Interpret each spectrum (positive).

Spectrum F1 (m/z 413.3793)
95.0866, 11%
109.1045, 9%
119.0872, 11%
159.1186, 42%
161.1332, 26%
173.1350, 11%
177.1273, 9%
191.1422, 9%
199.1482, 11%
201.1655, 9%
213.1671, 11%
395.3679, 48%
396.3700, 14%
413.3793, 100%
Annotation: Composition C29H49O+; not identified further. Class: Steroids and steroid derivatives. RT = 8.5 min

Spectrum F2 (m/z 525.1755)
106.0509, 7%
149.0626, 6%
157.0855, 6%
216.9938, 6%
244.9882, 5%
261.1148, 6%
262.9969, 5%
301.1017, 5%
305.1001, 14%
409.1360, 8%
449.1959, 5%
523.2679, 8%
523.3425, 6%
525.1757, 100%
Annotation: Likely formula C26H30O10 ([M+Na]+, ion C26H30NaO10+). Class: Benzene and substituted derivatives. Another ion of the same compound would help confirm this. RT = 5.6 min

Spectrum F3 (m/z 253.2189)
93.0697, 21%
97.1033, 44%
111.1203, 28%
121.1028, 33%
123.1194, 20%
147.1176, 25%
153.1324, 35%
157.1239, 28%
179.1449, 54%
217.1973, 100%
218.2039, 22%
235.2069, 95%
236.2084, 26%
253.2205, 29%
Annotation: Composition C16H29O2+; not identified further. RT = 6.8 min

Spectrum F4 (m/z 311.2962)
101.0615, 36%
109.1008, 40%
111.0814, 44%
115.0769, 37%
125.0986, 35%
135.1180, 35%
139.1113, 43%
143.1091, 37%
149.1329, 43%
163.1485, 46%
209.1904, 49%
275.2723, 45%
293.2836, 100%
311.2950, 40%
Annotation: Assigned ions: 293.2836 C20H37O+, 209.1904 C14H25O+, 163.1485 C12H19+, 111.0814 C7H11O+. Composition C20H39O2+; not identified further. RT = 8.3 min

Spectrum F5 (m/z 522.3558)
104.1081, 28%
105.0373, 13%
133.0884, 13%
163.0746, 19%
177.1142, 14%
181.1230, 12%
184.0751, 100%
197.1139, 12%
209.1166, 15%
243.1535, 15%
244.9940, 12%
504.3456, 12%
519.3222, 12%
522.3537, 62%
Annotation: LPC 18:1, C26H52NO7P, [M+H]+; lysophosphatidylcholine by its class-specific fragments. RT = 6.2 min

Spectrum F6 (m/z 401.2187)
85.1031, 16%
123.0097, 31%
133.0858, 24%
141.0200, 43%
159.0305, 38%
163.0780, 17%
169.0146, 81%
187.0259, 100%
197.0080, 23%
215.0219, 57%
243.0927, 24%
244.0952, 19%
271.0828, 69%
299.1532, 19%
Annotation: Likely formula C20H32O8 ([M+H]+, ion C20H33O8+). Class: Carboxylic acids and derivatives. RT = 6.3 min

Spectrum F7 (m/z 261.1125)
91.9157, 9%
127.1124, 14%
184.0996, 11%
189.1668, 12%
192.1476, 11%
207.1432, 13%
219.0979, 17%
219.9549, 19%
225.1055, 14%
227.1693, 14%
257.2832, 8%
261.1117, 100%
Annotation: Unknown. RT = 7.9 min

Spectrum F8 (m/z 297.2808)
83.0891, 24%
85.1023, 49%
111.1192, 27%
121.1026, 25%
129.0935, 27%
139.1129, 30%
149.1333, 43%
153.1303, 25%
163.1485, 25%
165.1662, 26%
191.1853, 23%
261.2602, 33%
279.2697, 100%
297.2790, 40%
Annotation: Likely formula C19H36O2 ([M+H]+, ion C19H37O2+). RT = 8.1 min

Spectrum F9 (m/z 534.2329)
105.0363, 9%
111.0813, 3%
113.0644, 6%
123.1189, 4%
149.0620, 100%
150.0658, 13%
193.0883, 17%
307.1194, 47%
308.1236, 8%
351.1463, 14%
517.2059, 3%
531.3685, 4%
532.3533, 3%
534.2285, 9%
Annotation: Likely formula C27H32O10 ([M+NH4]+, ion C27H36NO10+). Class: Benzene and substituted derivatives. RT = 5.8 min.
Possible structures for C27H32O10 [M+NH4]+ (probability): O=C(CCCC(=O)OCCOCCOC(=O)c1ccccc1)OCCOCCOC(=O)c1ccccc1 (in silico) 20%; other 80%

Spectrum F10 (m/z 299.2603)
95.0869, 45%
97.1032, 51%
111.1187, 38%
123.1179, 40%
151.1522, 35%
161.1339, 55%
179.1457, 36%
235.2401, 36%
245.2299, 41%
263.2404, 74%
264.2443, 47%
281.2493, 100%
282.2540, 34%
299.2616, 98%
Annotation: Composition C18H35O3+; not identified further. RT = 6.8 min

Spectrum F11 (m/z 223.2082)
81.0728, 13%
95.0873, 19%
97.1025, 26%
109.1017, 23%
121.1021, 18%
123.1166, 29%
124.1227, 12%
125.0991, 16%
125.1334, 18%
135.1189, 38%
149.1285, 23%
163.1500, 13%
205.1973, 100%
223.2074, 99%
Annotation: Composition C15H27O+; not identified further. RT = 6.9 min

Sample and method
Sample origin: Homo sapiens
Acquired on: maXis
Preparation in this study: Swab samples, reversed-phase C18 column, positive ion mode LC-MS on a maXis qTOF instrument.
Method: C18 column, positive mode, maXis
Material: swab, nose
Data set: Surferbiome Morocco
Tags: surferbiome, americangut
Accession: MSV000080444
